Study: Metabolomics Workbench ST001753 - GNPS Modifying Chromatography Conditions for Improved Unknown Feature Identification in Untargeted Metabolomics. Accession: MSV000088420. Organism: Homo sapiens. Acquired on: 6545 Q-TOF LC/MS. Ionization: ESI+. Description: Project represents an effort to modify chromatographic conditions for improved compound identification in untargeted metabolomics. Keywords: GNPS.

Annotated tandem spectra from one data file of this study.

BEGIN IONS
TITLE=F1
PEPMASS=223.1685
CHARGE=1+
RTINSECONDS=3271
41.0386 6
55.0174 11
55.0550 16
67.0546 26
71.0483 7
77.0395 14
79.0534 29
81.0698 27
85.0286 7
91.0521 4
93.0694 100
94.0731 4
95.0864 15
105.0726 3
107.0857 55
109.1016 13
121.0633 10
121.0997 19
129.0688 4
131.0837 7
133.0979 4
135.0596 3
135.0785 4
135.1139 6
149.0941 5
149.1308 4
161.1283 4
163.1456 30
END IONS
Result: Composition C14H23O2+; not identified further.
Peaks:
121.0997 = C9H13+
121.0633 = C8H9O+
109.1016 = C8H13+
107.0857 = C8H11+
95.0864 = C7H11+
93.0694 = C7H9+
85.0286 = C4H5O2+
81.0698 = C6H9+
79.0534 = C6H7+
77.0395 = C6H5+
71.0483 = C4H7O+
67.0546 = C5H7+
55.0550 = C4H7+
55.0174 = C3H3O+
41.0386 = C3H5+

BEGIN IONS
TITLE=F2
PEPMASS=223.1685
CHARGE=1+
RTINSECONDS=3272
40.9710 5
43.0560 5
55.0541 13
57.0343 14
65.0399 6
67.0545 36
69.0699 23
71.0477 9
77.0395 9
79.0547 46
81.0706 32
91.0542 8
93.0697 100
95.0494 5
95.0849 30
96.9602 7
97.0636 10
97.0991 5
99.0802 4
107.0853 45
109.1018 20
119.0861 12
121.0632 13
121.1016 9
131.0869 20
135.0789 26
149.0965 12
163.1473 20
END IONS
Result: Composition C14H23O2+; not identified further.
Peaks:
163.1473 = C12H19+
149.0965 = C10H13O+
135.0789 = C9H11O+
121.1016 = C9H13+
119.0861 = C9H11+
109.1018 = C8H13+
107.0853 = C8H11+
99.0802 = C6H11O+
97.0636 = C6H9O+
95.0849 = C7H11+
95.0494 = C6H7O+
93.0697 = C7H9+
91.0542 = C7H7+
81.0706 = C6H9+
79.0547 = C6H7+
77.0395 = C6H5+
69.0699 = C5H9+
67.0545 = C5H7+
57.0343 = C3H5O+
55.0541 = C4H7+

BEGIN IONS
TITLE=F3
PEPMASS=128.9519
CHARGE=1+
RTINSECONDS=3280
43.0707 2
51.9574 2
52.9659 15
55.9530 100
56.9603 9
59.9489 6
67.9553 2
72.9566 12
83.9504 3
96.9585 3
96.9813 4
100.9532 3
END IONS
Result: No confident match or formula.

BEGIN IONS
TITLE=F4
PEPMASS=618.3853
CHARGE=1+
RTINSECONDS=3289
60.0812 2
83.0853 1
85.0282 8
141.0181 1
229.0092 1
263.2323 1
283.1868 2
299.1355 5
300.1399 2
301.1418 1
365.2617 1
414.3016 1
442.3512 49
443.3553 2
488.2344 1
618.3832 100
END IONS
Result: Composition C31H56NO11+; not identified further.
Peaks:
618.3832 = C31H56NO11+ (precursor)
442.3512 = C25H48NO5+
85.0282 = C4H5O2+
60.0812 = C3H10N+

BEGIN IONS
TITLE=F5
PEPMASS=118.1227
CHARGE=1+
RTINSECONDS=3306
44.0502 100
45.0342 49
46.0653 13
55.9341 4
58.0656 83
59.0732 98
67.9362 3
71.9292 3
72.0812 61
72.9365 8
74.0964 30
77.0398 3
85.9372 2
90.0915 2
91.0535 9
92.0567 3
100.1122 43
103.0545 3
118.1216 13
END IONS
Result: [M+H]+ of C6H15NO. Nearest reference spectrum N,N-Diethylethanolamine, CCN(CC)CCO; the fit is partial, so an isomer is as likely. Class: Organonitrogen compounds.
Peaks:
118.1216 = C6H16NO+ (precursor)
100.1122 = C6H14N+
74.0964 = C4H12N+
72.0812 = C4H10N+
58.0656 = C3H8N+
46.0653 = C2H8N+
45.0342 = C2H5O+
44.0502 = C2H6N+

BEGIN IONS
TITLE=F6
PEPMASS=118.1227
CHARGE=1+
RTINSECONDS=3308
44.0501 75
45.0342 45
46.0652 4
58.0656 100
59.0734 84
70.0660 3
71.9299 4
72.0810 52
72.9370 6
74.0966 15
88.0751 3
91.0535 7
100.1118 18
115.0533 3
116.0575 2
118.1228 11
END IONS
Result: C6H15NO, [M+H]+: N,N-Diethylethanolamine or an isomer (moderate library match). CCN(CC)CCO. Belongs to Organonitrogen compounds.
Peaks:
118.1228 = C6H16NO+ (precursor)
100.1118 = C6H14N+
74.0966 = C4H12N+
72.0810 = C4H10N+
70.0660 = C4H8N+
58.0656 = C3H8N+
46.0652 = C2H8N+
45.0342 = C2H5O+
44.0501 = C2H6N+

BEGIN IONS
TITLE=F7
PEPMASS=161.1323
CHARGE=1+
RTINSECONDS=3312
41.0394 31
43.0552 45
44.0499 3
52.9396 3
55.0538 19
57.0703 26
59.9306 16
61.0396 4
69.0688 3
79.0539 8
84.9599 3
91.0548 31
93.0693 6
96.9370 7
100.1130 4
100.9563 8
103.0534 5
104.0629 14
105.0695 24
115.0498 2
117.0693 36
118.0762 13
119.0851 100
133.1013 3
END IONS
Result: Tentative composition C12H17+.
Peaks:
119.0851 = C9H11+
118.0762 = C9H10+•
117.0693 = C9H9+
105.0695 = C8H9+
104.0629 = C8H8+•
103.0534 = C8H7+
93.0693 = C7H9+
91.0548 = C7H7+
79.0539 = C6H7+
57.0703 = C4H9+
55.0538 = C4H7+
43.0552 = C3H7+
41.0394 = C3H5+

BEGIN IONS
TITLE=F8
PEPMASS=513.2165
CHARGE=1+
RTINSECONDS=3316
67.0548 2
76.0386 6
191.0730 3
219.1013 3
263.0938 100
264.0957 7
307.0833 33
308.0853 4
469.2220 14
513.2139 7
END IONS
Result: No annotation.

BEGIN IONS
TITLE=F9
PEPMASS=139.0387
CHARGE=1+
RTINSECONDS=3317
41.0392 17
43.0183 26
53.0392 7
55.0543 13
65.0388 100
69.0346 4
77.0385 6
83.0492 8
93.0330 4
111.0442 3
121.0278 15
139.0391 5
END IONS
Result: Level 3: related to the [M+H]+ ion of Maltol, Cc1occc(=O)c1O, with +C (+12.0000 Da). So [M+H]+ of C7H6O3. The link is tentative.
Peaks:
139.0391 = C7H7O3+ (precursor)
121.0278 = C7H5O2+
93.0330 = C6H5O+
83.0492 = C5H7O+
65.0388 = C5H5+
53.0392 = C4H5+
43.0183 = C2H3O+
41.0392 = C3H5+

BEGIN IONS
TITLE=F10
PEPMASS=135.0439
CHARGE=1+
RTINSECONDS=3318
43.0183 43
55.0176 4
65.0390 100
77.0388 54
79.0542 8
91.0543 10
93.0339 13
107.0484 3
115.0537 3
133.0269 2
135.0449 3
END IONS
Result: Composition C8H7O2+; not identified further.
Peaks:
135.0449 = C8H7O2+ (precursor)
93.0339 = C6H5O+
91.0543 = C7H7+
79.0542 = C6H7+
77.0388 = C6H5+
65.0390 = C5H5+
43.0183 = C2H3O+

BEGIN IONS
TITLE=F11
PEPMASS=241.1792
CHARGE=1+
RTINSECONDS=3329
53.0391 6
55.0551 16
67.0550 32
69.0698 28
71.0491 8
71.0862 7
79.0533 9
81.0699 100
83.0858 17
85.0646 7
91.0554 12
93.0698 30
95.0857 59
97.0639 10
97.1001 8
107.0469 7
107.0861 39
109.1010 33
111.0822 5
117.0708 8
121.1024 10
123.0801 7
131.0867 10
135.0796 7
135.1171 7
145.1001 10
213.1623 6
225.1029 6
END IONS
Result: Level 3: related to FA 18:2;O, with -C4H8 (-56.0626 Da). Ion C14H25O3+, neutral C14H24O3. The formula is firmer than the structure.
Peaks:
145.1001 = C11H13+
135.1171 = C10H15+
117.0708 = C9H9+
109.1010 = C8H13+
107.0861 = C8H11+
97.1001 = C7H13+
97.0639 = C6H9O+
95.0857 = C7H11+
93.0698 = C7H9+
85.0646 = C5H9O+
83.0858 = C6H11+
81.0699 = C6H9+
79.0533 = C6H7+
71.0862 = C5H11+
71.0491 = C4H7O+
69.0698 = C5H9+
67.0550 = C5H7+
55.0551 = C4H7+
53.0391 = C4H5+

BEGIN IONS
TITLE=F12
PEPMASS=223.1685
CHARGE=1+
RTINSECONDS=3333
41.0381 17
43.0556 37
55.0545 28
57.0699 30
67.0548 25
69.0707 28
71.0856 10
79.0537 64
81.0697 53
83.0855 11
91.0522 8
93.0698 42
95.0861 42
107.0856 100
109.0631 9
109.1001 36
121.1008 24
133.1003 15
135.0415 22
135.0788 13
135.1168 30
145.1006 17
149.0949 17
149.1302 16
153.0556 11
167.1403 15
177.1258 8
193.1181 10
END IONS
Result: Composition C14H23O2+; not identified further.
Peaks:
177.1258 = C12H17O+
149.0949 = C10H13O+
145.1006 = C11H13+
135.1168 = C10H15+
133.1003 = C10H13+
121.1008 = C9H13+
109.1001 = C8H13+
107.0856 = C8H11+
95.0861 = C7H11+
93.0698 = C7H9+
83.0855 = C6H11+
81.0697 = C6H9+
79.0537 = C6H7+
71.0856 = C5H11+
69.0707 = C5H9+
67.0548 = C5H7+
57.0699 = C4H9+
55.0545 = C4H7+
41.0381 = C3H5+

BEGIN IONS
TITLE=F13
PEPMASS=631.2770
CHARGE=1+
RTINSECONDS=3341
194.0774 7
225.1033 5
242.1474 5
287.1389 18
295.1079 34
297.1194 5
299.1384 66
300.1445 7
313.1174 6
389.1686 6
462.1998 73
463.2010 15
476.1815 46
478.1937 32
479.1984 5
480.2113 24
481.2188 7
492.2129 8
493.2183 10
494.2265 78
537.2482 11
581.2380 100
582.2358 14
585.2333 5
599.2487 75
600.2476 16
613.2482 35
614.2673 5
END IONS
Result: C34H39N4O8+; most likely C34H38N4O8 as [M+H]+. No structure assigned. Likely class: Tetrapyrroles and derivatives.
Peaks:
599.2487 = C33H35N4O7+
585.2333 = C32H33N4O7+
581.2380 = C33H33N4O6+
494.2265 = C27H32N3O6+
493.2183 = C29H33O7+
480.2113 = C26H30N3O6+
478.1937 = C26H28N3O6+
462.1998 = C26H28N3O5+
313.1174 = C17H17N2O4+
299.1384 = C17H19N2O3+
297.1194 = C12H17N4O5+
295.1079 = C17H15N2O3+
287.1389 = C16H19N2O3+
225.1033 = C14H13N2O+
194.0774 = C5H12N3O5+

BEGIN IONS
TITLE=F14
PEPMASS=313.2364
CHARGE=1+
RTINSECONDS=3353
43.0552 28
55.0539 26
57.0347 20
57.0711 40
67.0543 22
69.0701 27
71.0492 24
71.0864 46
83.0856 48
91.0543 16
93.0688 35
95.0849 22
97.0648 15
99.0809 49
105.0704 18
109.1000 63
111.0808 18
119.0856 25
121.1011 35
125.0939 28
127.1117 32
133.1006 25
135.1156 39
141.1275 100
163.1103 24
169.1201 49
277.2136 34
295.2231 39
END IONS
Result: Composition C18H33O4+; not identified further.
Peaks:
277.2136 = C18H29O2+
163.1103 = C11H15O+
141.1275 = C9H17O+
135.1156 = C10H15+
133.1006 = C10H13+
127.1117 = C8H15O+
121.1011 = C9H13+
119.0856 = C9H11+
111.0808 = C7H11O+
109.1000 = C8H13+
105.0704 = C8H9+
99.0809 = C6H11O+
97.0648 = C6H9O+
95.0849 = C7H11+
93.0688 = C7H9+
91.0543 = C7H7+
83.0856 = C6H11+
71.0864 = C5H11+
71.0492 = C4H7O+
69.0701 = C5H9+
67.0543 = C5H7+
55.0539 = C4H7+
43.0552 = C3H7+

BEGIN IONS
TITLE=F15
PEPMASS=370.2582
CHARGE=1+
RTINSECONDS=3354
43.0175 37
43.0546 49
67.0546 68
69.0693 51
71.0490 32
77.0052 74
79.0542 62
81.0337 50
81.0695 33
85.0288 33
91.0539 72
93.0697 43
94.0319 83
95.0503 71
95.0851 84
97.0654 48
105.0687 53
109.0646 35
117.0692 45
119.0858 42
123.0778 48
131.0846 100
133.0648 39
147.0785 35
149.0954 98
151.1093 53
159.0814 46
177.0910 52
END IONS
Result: C20H36NO5+; most likely C20H32O5 as [M+NH4]+. No structure assigned.
Peaks:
177.0910 = C11H13O2+
149.0954 = C10H13O+
133.0648 = C9H9O+
131.0846 = C10H11+
119.0858 = C9H11+
117.0692 = C9H9+
109.0646 = C7H9O+
105.0687 = C8H9+
97.0654 = C6H9O+
95.0851 = C7H11+
93.0697 = C7H9+
91.0539 = C7H7+
85.0288 = C4H5O2+
81.0695 = C6H9+
81.0337 = C5H5O+
79.0542 = C6H7+
71.0490 = C4H7O+
69.0693 = C5H9+
67.0546 = C5H7+
43.0546 = C3H7+
43.0175 = C2H3O+
Ranked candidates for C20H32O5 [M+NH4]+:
11% PGI2, CCCCCC(O)C=CC1C(O)CC2OC(=CCCCC(=O)O)CC21
7% Thromboxane A2, CCCCCC(O)C=CC1OC2CC(O2)C1CC=CCCCC(=O)O
82% not listed

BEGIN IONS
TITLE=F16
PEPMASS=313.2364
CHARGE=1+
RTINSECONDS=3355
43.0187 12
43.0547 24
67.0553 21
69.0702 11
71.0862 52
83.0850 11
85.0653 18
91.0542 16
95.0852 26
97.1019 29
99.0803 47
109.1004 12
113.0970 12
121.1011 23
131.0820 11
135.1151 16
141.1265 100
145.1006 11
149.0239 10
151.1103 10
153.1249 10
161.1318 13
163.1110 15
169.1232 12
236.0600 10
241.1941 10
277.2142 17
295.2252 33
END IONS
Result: C18H33O4+; most likely C18H32O4 as [M+H]+. No structure assigned.
Peaks:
295.2252 = C18H31O3+
277.2142 = C18H29O2+
241.1941 = C18H25+
169.1232 = C10H17O2+
163.1110 = C11H15O+
161.1318 = C12H17+
151.1103 = C10H15O+
145.1006 = C11H13+
141.1265 = C9H17O+
121.1011 = C9H13+
113.0970 = C7H13O+
109.1004 = C8H13+
99.0803 = C6H11O+
97.1019 = C7H13+
95.0852 = C7H11+
91.0542 = C7H7+
85.0653 = C5H9O+
83.0850 = C6H11+
71.0862 = C5H11+
69.0702 = C5H9+
67.0553 = C5H7+
43.0547 = C3H7+
43.0187 = C2H3O+

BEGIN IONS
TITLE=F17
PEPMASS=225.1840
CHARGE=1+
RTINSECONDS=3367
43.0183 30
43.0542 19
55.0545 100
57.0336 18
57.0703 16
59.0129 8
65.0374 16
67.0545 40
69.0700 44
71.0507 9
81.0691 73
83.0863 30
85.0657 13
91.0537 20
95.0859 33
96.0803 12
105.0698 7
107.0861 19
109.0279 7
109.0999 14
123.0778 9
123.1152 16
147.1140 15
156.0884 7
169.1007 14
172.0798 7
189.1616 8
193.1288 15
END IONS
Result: Composition C14H25O2+; not identified further.
Peaks:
109.0999 = C8H13+
107.0861 = C8H11+
105.0698 = C8H9+
95.0859 = C7H11+
91.0537 = C7H7+
85.0657 = C5H9O+
83.0863 = C6H11+
81.0691 = C6H9+
69.0700 = C5H9+
67.0545 = C5H7+
65.0374 = C5H5+
59.0129 = C2H3O2+
57.0703 = C4H9+
57.0336 = C3H5O+
55.0545 = C4H7+
43.0542 = C3H7+
43.0183 = C2H3O+

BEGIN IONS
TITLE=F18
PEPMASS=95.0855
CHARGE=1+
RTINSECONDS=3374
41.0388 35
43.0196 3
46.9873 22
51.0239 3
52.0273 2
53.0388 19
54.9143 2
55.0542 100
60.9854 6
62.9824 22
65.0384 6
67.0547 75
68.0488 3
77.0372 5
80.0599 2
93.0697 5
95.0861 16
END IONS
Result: Composition C7H11+; not identified further.
Peaks:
95.0861 = C7H11+ (precursor)
67.0547 = C5H7+
65.0384 = C5H5+
55.0542 = C4H7+
53.0388 = C4H5+
41.0388 = C3H5+

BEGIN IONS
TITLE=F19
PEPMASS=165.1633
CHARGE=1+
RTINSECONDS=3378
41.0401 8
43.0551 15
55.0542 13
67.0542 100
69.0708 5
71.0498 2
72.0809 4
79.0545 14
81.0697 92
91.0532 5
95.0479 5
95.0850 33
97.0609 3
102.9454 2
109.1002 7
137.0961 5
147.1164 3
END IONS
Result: Composition C12H21+; not identified further.
Peaks:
109.1002 = C8H13+
95.0850 = C7H11+
81.0697 = C6H9+
79.0545 = C6H7+
69.0708 = C5H9+
67.0542 = C5H7+
55.0542 = C4H7+
43.0551 = C3H7+

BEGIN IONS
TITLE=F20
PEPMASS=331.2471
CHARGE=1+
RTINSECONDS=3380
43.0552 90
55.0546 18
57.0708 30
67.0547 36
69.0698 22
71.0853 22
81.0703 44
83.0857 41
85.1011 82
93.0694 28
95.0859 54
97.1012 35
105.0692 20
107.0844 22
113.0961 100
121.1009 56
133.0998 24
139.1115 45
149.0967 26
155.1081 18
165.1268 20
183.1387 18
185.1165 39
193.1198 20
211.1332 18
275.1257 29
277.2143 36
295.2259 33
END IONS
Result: C18H35O5+; most likely C18H34O5 as [M+H]+. No structure assigned. Likely class: Fatty Acyls.
Peaks:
295.2259 = C18H31O3+
277.2143 = C18H29O2+
185.1165 = C10H17O3+
183.1387 = C11H19O2+
165.1268 = C11H17O+
149.0967 = C10H13O+
139.1115 = C9H15O+
133.0998 = C10H13+
121.1009 = C9H13+
113.0961 = C7H13O+
107.0844 = C8H11+
105.0692 = C8H9+
97.1012 = C7H13+
95.0859 = C7H11+
93.0694 = C7H9+
85.1011 = C6H13+
83.0857 = C6H11+
81.0703 = C6H9+
71.0853 = C5H11+
69.0698 = C5H9+
67.0547 = C5H7+
57.0708 = C4H9+
55.0546 = C4H7+
43.0552 = C3H7+
